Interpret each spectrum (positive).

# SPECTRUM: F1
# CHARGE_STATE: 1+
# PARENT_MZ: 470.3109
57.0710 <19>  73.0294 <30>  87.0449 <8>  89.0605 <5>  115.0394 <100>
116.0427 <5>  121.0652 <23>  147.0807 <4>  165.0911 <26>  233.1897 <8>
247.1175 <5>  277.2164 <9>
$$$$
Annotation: C25H44NO7+; most likely C25H40O7 as [M+NH4]+. No structure assigned. Class: Benzene and substituted derivatives. Confidence 0.96. Eluted at 954 s.
Assigned peaks: 57.0710: C4H9+ | 73.0294: C3H5O2+ | 87.0449: C4H7O2+ | 115.0394: C5H7O3+ | 121.0652: C8H9O+ | 147.0807: C10H11O+ | 165.0911: C10H13O2+ | 233.1897: C16H25O+ | 247.1175: C11H19O6+ | 277.2164: C18H29O2+

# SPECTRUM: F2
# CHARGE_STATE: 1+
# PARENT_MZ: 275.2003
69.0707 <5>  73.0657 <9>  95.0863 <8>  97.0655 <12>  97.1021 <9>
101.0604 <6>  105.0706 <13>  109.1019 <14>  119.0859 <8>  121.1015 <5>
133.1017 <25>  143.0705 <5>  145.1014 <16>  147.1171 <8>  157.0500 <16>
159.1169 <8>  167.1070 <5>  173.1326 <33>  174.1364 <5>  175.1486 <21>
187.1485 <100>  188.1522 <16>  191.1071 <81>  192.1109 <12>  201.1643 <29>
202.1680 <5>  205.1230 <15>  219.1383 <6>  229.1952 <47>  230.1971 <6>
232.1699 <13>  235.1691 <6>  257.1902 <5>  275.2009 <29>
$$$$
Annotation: Composition C18H27O2+; not identified further. Confidence 0.99. Eluted at 954 s.
Assigned peaks: 69.0707: C5H9+ | 73.0657: C4H9O+ | 95.0863: C7H11+ | 97.0655: C6H9O+ | 97.1021: C7H13+ | 101.0604: C5H9O2+ | 105.0706: C8H9+ | 109.1019: C8H13+ | 119.0859: C9H11+ | 121.1015: C9H13+ | 133.1017: C10H13+ | 145.1014: C11H13+ | 147.1171: C11H15+ | 159.1169: C12H15+ | 167.1070: C10H15O2+ | 173.1326: C13H17+ | 175.1486: C13H19+ | 187.1485: C14H19+ | 191.1071: C12H15O2+ | 201.1643: C15H21+ | 205.1230: C13H17O2+ | 219.1383: C14H19O2+ | 229.1952: C17H25+ | 235.1691: C15H23O2+ | 257.1902: C18H25O+ | 275.2009: C18H27O2+ (precursor)

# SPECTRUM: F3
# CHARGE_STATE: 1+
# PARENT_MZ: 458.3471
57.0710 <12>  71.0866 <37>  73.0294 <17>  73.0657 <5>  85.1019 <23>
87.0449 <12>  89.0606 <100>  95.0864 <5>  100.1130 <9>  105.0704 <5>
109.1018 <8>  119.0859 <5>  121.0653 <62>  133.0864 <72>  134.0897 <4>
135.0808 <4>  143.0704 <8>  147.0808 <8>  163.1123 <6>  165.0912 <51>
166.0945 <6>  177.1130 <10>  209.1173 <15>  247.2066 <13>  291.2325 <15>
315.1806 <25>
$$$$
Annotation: Composition C25H48NO6+; not identified further. Class: Benzene and substituted derivatives. Confidence 1.00. Eluted at 955 s.
Assigned peaks: 57.0710: C4H9+ | 71.0866: C5H11+ | 73.0294: C3H5O2+ | 73.0657: C4H9O+ | 85.1019: C6H13+ | 87.0449: C4H7O2+ | 95.0864: C7H11+ | 105.0704: C8H9+ | 109.1018: C8H13+ | 119.0859: C9H11+ | 121.0653: C8H9O+ | 135.0808: C9H11O+ | 147.0808: C10H11O+ | 163.1123: C11H15O+ | 165.0912: C10H13O2+ | 209.1173: C12H17O3+ | 247.2066: C17H27O+ | 315.1806: C16H27O6+

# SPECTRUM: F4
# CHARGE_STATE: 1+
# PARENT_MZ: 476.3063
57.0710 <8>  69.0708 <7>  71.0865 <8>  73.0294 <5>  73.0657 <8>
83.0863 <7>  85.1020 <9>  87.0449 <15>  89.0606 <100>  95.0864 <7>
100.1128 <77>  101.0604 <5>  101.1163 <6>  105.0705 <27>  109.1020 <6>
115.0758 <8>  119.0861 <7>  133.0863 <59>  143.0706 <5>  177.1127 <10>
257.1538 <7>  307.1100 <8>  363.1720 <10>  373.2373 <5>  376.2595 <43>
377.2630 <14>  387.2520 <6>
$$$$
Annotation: Composition C20H46NO11+; not identified further. Confidence 0.91. Eluted at 955 s.
Assigned peaks: 57.0710: C4H9+ | 69.0708: C5H9+ | 71.0865: C5H11+ | 73.0294: C3H5O2+ | 73.0657: C4H9O+ | 83.0863: C6H11+ | 85.1020: C6H13+ | 87.0449: C4H7O2+ | 89.0606: C4H9O2+ | 95.0864: C7H11+ | 101.0604: C5H9O2+ | 105.0705: C8H9+ | 109.1020: C8H13+ | 115.0758: C6H11O2+ | 119.0861: C9H11+ | 133.0863: C6H13O3+ | 177.1127: C8H17O4+ | 257.1538: C17H21O2+

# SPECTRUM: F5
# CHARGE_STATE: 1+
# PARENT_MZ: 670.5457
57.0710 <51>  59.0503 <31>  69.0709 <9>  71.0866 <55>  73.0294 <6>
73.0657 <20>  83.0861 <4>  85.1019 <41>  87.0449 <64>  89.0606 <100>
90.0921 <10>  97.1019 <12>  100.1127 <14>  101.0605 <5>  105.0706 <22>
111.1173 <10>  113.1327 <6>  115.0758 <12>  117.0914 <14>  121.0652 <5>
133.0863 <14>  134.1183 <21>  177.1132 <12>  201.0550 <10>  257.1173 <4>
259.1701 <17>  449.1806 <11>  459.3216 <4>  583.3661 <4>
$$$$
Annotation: Composition C35H76NO10+; not identified further. Class: Organooxygen compounds. Confidence 0.97. Eluted at 955 s.
Assigned peaks: 57.0710: C4H9+ | 59.0503: C3H7O+ | 69.0709: C5H9+ | 71.0866: C5H11+ | 73.0294: C3H5O2+ | 73.0657: C4H9O+ | 83.0861: C6H11+ | 85.1019: C6H13+ | 87.0449: C4H7O2+ | 97.1019: C7H13+ | 101.0605: C5H9O2+ | 105.0706: C8H9+ | 111.1173: C8H15+ | 113.1327: C8H17+ | 115.0758: C6H11O2+ | 117.0914: C6H13O2+ | 121.0652: C8H9O+ | 259.1701: C17H23O2+

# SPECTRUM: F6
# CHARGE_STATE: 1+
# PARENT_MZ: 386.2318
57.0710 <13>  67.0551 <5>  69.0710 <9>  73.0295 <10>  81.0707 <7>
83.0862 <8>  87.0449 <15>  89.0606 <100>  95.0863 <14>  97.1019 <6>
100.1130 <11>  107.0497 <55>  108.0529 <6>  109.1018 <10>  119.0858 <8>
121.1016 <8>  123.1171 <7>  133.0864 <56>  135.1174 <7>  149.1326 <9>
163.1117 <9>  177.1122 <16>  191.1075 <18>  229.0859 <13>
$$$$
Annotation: C23H32NO4+; most likely C23H28O4 as [M+NH4]+. No structure assigned. Confidence 0.93. Eluted at 956 s.
Assigned peaks: 57.0710: C4H9+ | 67.0551: C5H7+ | 69.0710: C5H9+ | 73.0295: C3H5O2+ | 81.0707: C6H9+ | 83.0862: C6H11+ | 87.0449: C4H7O2+ | 95.0863: C7H11+ | 97.1019: C7H13+ | 107.0497: C7H7O+ | 109.1018: C8H13+ | 119.0858: C9H11+ | 121.1016: C9H13+ | 123.1171: C9H15+ | 135.1174: C10H15+ | 149.1326: C11H17+ | 163.1117: C11H15O+ | 191.1075: C12H15O2+ | 229.0859: C14H13O3+
Chance of each structure for C23H28O4 [M+NH4]+: CC(C)(C)c1cc(C=O)cc(Cc2cc(C=O)cc(C(C)(C)C)c2O)c1O 10% | CC(C)(C)c1cc(Cc2cc(C=O)c(O)c(C(C)(C)C)c2)cc(C=O)c1O 5% | something else 85%

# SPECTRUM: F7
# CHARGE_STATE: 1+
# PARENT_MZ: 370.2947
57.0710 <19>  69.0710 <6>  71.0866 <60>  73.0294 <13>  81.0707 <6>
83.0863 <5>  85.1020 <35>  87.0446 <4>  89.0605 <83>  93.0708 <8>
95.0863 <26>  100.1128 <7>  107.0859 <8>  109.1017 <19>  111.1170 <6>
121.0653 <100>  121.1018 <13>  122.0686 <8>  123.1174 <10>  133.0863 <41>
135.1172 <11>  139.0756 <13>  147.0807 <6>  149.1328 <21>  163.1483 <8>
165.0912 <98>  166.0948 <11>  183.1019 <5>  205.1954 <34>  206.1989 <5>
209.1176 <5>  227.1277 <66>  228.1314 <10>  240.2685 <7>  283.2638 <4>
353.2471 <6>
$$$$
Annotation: Composition C21H40NO4+; not identified further. Class: Phenol ethers. Confidence 1.00. Eluted at 957 s.
Assigned peaks: 57.0710: C4H9+ | 69.0710: C5H9+ | 71.0866: C5H11+ | 73.0294: C3H5O2+ | 81.0707: C6H9+ | 83.0863: C6H11+ | 85.1020: C6H13+ | 87.0446: C4H7O2+ | 93.0708: C7H9+ | 95.0863: C7H11+ | 107.0859: C8H11+ | 109.1017: C8H13+ | 111.1170: C8H15+ | 121.0653: C8H9O+ | 121.1018: C9H13+ | 123.1174: C9H15+ | 135.1172: C10H15+ | 139.0756: C8H11O2+ | 147.0807: C10H11O+ | 149.1328: C11H17+ | 163.1483: C12H19+ | 165.0912: C10H13O2+ | 183.1019: C10H15O3+ | 205.1954: C15H25+ | 227.1277: C12H19O4+ | 240.2685: C16H34N+ | 283.2638: C18H35O2+

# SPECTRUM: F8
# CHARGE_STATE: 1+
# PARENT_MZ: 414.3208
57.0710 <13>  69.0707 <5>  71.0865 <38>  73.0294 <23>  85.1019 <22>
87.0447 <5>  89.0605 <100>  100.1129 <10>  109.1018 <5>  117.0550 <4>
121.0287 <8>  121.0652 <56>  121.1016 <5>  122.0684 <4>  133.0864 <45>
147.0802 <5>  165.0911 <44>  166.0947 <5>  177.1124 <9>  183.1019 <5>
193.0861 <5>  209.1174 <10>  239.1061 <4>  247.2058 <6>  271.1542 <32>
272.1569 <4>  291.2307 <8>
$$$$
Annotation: Composition C23H44NO5+; not identified further. Confidence 1.00. Eluted at 959 s.
Assigned peaks: 57.0710: C4H9+ | 69.0707: C5H9+ | 71.0865: C5H11+ | 73.0294: C3H5O2+ | 85.1019: C6H13+ | 87.0447: C4H7O2+ | 109.1018: C8H13+ | 117.0550: C5H9O3+ | 121.0287: C7H5O2+ | 121.0652: C8H9O+ | 121.1016: C9H13+ | 147.0802: C10H11O+ | 165.0911: C10H13O2+ | 183.1019: C10H15O3+ | 193.0861: C11H13O3+ | 209.1174: C12H17O3+ | 271.1542: C14H23O5+

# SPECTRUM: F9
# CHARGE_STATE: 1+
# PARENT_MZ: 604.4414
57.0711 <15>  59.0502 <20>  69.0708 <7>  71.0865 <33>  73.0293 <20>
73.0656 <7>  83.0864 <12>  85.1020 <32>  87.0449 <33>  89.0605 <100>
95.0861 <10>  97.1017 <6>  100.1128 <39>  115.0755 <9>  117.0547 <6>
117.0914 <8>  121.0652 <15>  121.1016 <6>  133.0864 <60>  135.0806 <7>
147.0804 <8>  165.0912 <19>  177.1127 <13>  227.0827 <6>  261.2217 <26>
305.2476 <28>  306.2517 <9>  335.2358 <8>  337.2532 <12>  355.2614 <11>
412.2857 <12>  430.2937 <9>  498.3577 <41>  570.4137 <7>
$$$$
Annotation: Composition C32H62NO9+; not identified further. Class: Phenol ethers. Confidence 0.96. Eluted at 959 s.
Assigned peaks: 57.0711: C4H9+ | 59.0502: C3H7O+ | 69.0708: C5H9+ | 71.0865: C5H11+ | 73.0293: C3H5O2+ | 73.0656: C4H9O+ | 83.0864: C6H11+ | 85.1020: C6H13+ | 87.0449: C4H7O2+ | 95.0861: C7H11+ | 97.1017: C7H13+ | 115.0755: C6H11O2+ | 117.0547: C5H9O3+ | 117.0914: C6H13O2+ | 121.0652: C8H9O+ | 121.1016: C9H13+ | 135.0806: C9H11O+ | 147.0804: C10H11O+ | 165.0912: C10H13O2+ | 261.2217: C18H29O+ | 305.2476: C20H33O2+ | 412.2857: C23H40O6+• | 498.3577: C28H50O7+•

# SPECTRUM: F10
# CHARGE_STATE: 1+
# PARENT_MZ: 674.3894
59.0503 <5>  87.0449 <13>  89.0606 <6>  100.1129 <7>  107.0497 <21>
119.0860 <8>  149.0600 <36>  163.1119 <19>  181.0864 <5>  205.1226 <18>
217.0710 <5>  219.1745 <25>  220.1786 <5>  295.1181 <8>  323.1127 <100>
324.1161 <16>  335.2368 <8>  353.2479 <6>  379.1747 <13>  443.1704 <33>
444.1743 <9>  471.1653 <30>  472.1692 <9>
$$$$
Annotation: C37H56NO10+; most likely C37H52O10 as [M+NH4]+. No structure assigned. Class: Benzene and substituted derivatives. Confidence 0.93. Eluted at 959 s.
Assigned peaks: 59.0503: C3H7O+ | 87.0449: C4H7O2+ | 107.0497: C7H7O+ | 119.0860: C9H11+ | 149.0600: C9H9O2+ | 163.1119: C11H15O+ | 181.0864: C10H13O3+ | 205.1226: C13H17O2+ | 217.0710: C9H13O6+ | 219.1745: C15H23O+ | 295.1181: C15H19O6+ | 323.1127: C16H19O7+ | 335.2368: C24H31O+ | 353.2479: C24H33O2+ | 379.1747: C20H27O7+ | 443.1704: C24H27O8+

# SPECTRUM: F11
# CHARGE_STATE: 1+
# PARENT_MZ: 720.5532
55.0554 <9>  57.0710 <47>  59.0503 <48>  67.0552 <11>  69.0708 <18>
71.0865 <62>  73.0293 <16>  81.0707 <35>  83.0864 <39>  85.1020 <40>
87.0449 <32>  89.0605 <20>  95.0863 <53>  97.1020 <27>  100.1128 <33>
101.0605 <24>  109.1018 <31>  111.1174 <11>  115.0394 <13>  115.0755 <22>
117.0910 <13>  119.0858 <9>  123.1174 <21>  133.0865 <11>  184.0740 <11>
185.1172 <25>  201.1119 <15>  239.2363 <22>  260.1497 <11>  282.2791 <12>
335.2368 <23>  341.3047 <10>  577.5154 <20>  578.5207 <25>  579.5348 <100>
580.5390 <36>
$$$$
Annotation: Composition C39H79NO8P+; not identified further. Class: Glycerophospholipids. Confidence 1.00. Eluted at 963 s.
Assigned peaks: 55.0554: C4H7+ | 57.0710: C4H9+ | 59.0503: C3H7O+ | 67.0552: C5H7+ | 69.0708: C5H9+ | 71.0865: C5H11+ | 73.0293: C3H5O2+ | 81.0707: C6H9+ | 83.0864: C6H11+ | 85.1020: C6H13+ | 87.0449: C4H7O2+ | 95.0863: C7H11+ | 97.1020: C7H13+ | 100.1128: C6H14N+ | 101.0605: C5H9O2+ | 109.1018: C8H13+ | 111.1174: C8H15+ | 115.0394: C5H7O3+ | 115.0755: C6H11O2+ | 117.0910: C6H13O2+ | 119.0858: C9H11+ | 123.1174: C9H15+ | 184.0740: C5H15NO4P+ | 185.1172: C10H17O3+ | 201.1119: C10H17O4+ | 260.1497: C12H22NO5+ | 282.2791: C18H36NO+ | 341.3047: C21H41O3+ | 579.5348: C37H71O4+

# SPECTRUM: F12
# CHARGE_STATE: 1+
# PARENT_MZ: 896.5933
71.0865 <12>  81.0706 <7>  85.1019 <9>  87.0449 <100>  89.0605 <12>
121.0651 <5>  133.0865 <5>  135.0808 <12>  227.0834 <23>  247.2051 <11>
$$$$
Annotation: C45H86NO16+; most likely C45H82O16 as [M+NH4]+. No structure assigned. Confidence 0.90. Eluted at 963 s.
Assigned peaks: 71.0865: C5H11+ | 81.0706: C6H9+ | 85.1019: C6H13+ | 87.0449: C4H7O2+ | 89.0605: C4H9O2+ | 121.0651: C8H9O+ | 133.0865: C6H13O3+ | 135.0808: C9H11O+ | 247.2051: C17H27O+
Chance of each structure for C45H82O16 [M+NH4]+: CCCCCCCCCc1ccc(OCCOCCOCCOCCOCCOCCOCCOCCOCCOCCOCCOCCOCCOCCOC(C)=O)cc1 (in silico) 22% | something else 78%

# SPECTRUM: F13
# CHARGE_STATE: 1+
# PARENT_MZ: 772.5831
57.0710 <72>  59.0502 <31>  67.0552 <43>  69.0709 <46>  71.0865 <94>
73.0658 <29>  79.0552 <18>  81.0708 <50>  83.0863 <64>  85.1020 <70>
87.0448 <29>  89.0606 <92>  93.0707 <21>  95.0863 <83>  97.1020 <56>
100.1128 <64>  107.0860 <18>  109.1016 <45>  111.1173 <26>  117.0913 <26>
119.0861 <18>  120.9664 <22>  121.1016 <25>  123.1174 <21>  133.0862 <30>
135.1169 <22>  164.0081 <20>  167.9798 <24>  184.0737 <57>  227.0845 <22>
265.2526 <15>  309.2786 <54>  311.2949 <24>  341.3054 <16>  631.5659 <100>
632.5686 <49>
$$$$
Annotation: Composition C43H83NO8P+; not identified further. Class: Glycerophospholipids. Confidence 0.92. Eluted at 964 s.
Assigned peaks: 57.0710: C4H9+ | 59.0502: C3H7O+ | 67.0552: C5H7+ | 69.0709: C5H9+ | 71.0865: C5H11+ | 73.0658: C4H9O+ | 79.0552: C6H7+ | 81.0708: C6H9+ | 83.0863: C6H11+ | 85.1020: C6H13+ | 87.0448: C4H7O2+ | 93.0707: C7H9+ | 95.0863: C7H11+ | 97.1020: C7H13+ | 100.1128: C6H14N+ | 107.0860: C8H11+ | 109.1016: C8H13+ | 111.1173: C8H15+ | 117.0913: C6H13O2+ | 119.0861: C9H11+ | 121.1016: C9H13+ | 123.1174: C9H15+ | 135.1169: C10H15+ | 184.0737: C5H15NO4P+ | 227.0845: C11H16O3P+ | 265.2526: C18H33O+ | 309.2786: C20H37O2+ | 311.2949: C20H39O2+ | 341.3054: C21H41O3+ | 631.5659: C41H75O4+

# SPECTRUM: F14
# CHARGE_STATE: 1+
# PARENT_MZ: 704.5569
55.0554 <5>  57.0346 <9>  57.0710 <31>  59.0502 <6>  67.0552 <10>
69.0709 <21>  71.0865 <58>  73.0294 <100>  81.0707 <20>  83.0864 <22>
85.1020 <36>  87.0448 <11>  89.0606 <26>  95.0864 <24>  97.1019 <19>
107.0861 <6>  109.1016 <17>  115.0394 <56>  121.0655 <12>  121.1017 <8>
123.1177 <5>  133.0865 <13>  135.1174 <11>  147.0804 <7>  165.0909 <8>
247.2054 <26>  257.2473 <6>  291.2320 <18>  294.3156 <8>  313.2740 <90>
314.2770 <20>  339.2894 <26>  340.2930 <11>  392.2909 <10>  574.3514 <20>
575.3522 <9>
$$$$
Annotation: Composition C39H79NO7P+; not identified further. Class: Glycerophospholipids. Confidence 0.99. Eluted at 971 s.
Assigned peaks: 55.0554: C4H7+ | 57.0346: C3H5O+ | 57.0710: C4H9+ | 59.0502: C3H7O+ | 67.0552: C5H7+ | 69.0709: C5H9+ | 71.0865: C5H11+ | 73.0294: C3H5O2+ | 81.0707: C6H9+ | 83.0864: C6H11+ | 85.1020: C6H13+ | 87.0448: C4H7O2+ | 95.0864: C7H11+ | 97.1019: C7H13+ | 107.0861: C8H11+ | 109.1016: C8H13+ | 115.0394: C5H7O3+ | 121.0655: C8H9O+ | 121.1017: C9H13+ | 123.1177: C9H15+ | 135.1174: C10H15+ | 147.0804: C10H11O+ | 165.0909: C10H13O2+ | 247.2054: C17H27O+ | 257.2473: C16H33O2+ | 291.2320: C19H31O2+ | 294.3156: C20H40N+ | 313.2740: C19H37O3+ | 339.2894: C21H39O3+

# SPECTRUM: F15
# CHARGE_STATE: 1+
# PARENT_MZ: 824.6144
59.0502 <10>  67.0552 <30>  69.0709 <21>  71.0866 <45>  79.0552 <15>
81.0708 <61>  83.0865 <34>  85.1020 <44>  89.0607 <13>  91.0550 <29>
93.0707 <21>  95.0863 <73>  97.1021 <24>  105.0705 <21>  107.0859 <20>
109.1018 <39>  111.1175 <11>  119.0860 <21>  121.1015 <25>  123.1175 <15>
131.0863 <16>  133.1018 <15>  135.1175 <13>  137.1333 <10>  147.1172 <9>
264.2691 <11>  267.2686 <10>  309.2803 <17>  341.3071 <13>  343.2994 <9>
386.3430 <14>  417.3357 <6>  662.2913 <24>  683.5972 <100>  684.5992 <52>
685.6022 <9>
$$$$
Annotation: Lipid: PE 42:4 (C47H86NO8P, [M+H]+). Eluted at 972 s.
Assigned peaks: 59.0502: C3H7O+ | 67.0552: C5H7+ | 69.0709: C5H9+ | 71.0866: C5H11+ | 79.0552: C6H7+ | 81.0708: C6H9+ | 83.0865: C6H11+ | 85.1020: C6H13+ | 91.0550: C7H7+ | 93.0707: C7H9+ | 95.0863: C7H11+ | 97.1021: C7H13+ | 105.0705: C8H9+ | 107.0859: C8H11+ | 109.1018: C8H13+ | 111.1175: C8H15+ | 119.0860: C9H11+ | 121.1015: C9H13+ | 123.1175: C9H15+ | 131.0863: C10H11+ | 133.1018: C10H13+ | 135.1175: C10H15+ | 137.1333: C10H17+ | 147.1172: C11H15+ | 264.2691: C18H34N+ | 267.2686: C18H35O+ | 309.2803: C20H37O2+ | 341.3071: C21H41O3+ | 343.2994: C24H39O+ | 386.3430: C26H44NO+ | 417.3357: C27H45O3+ | 683.5972: C45H79O4+

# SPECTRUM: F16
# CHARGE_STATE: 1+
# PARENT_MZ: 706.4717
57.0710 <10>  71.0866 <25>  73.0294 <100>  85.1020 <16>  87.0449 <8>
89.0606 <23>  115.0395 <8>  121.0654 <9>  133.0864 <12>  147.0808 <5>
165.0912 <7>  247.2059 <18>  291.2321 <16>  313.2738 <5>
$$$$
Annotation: C36H68NO12+; most likely C36H64O12 as [M+NH4]+. No structure assigned. Confidence 0.91. Eluted at 974 s.
Assigned peaks: 57.0710: C4H9+ | 71.0866: C5H11+ | 73.0294: C3H5O2+ | 85.1020: C6H13+ | 87.0449: C4H7O2+ | 89.0606: C4H9O2+ | 115.0395: C5H7O3+ | 121.0654: C8H9O+ | 133.0864: C6H13O3+ | 147.0808: C10H11O+ | 165.0912: C10H13O2+ | 247.2059: C17H27O+ | 291.2321: C19H31O2+ | 313.2738: C19H37O3+
Chance of each structure for C36H64O12 [M+NH4]+: CCCCCCCCCc1ccc(OCCOCCOCCOCCOCCOCCOCCOCCOCCOCCOC=O)cc1 (in silico) 15% | CCCCCCCCCc1ccc(OCCOCCOCCOCCOCCOCCOCCOCCOCCOCC(=O)OC)cc1 8% | CCCCCCCCCc1ccc(OCCOCCOCCOCCOCCOCCOCCOCCOCCOCCC(=O)O)cc1 7% | something else 70%

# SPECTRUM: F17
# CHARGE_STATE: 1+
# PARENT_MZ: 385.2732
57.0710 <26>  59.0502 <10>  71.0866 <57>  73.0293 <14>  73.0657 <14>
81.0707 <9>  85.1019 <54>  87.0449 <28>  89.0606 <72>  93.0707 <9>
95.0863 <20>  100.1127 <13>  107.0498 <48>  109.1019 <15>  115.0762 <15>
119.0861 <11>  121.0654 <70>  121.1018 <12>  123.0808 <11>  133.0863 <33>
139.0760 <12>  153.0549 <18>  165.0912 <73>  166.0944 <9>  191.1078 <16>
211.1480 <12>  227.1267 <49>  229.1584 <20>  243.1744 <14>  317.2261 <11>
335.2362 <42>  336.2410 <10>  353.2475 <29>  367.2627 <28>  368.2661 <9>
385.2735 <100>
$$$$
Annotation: Composition C25H37O3+; not identified further. Confidence 0.96. Eluted at 976 s.
Assigned peaks: 57.0710: C4H9+ | 59.0502: C3H7O+ | 71.0866: C5H11+ | 73.0293: C3H5O2+ | 73.0657: C4H9O+ | 81.0707: C6H9+ | 85.1019: C6H13+ | 87.0449: C4H7O2+ | 93.0707: C7H9+ | 95.0863: C7H11+ | 107.0498: C7H7O+ | 109.1019: C8H13+ | 115.0762: C6H11O2+ | 119.0861: C9H11+ | 121.0654: C8H9O+ | 121.1018: C9H13+ | 123.0808: C8H11O+ | 139.0760: C8H11O2+ | 153.0549: C8H9O3+ | 165.0912: C10H13O2+ | 191.1078: C12H15O2+ | 211.1480: C16H19+ | 229.1584: C16H21O+ | 243.1744: C17H23O+ | 317.2261: C24H29+ | 335.2362: C24H31O+ | 353.2475: C24H33O2+ | 367.2627: C25H35O2+ | 385.2735: C25H37O3+ (precursor)

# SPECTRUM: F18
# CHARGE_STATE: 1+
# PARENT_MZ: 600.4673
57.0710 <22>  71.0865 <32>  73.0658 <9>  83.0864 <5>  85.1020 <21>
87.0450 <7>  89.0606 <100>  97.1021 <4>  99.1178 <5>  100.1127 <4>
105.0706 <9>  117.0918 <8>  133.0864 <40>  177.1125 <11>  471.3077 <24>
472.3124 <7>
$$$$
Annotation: Composition C30H66NO10+; not identified further. Class: Organooxygen compounds. Confidence 1.00. Eluted at 977 s.
Assigned peaks: 57.0710: C4H9+ | 71.0865: C5H11+ | 73.0658: C4H9O+ | 83.0864: C6H11+ | 85.1020: C6H13+ | 87.0450: C4H7O2+ | 89.0606: C4H9O2+ | 97.1021: C7H13+ | 99.1178: C7H15+ | 105.0706: C8H9+ | 117.0918: C6H13O2+ | 133.0864: C6H13O3+ | 177.1125: C8H17O4+

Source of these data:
Source: Fusarium fujikuroi
MS platform: Q Exactive
Study design: Fusarium fujikuroi was grown in high- or low-nitrogen ICI medium, with or without conditioned medium from Ralstonia solanacearum GMI1000 or its ralsolamycin-deficient ΔrmyA mutant. The study asks how the bacterial lipopeptide ralsolamycin changes fungal secondary metabolite production.
Medium: high-nitrogen ICI medium (60 mM NH4NO3)
Treatment: conditioned medium of R. solanacearum ΔrmyA mutant (no ralsolamycin)
Material: culture extract
Dataset: Fusarium
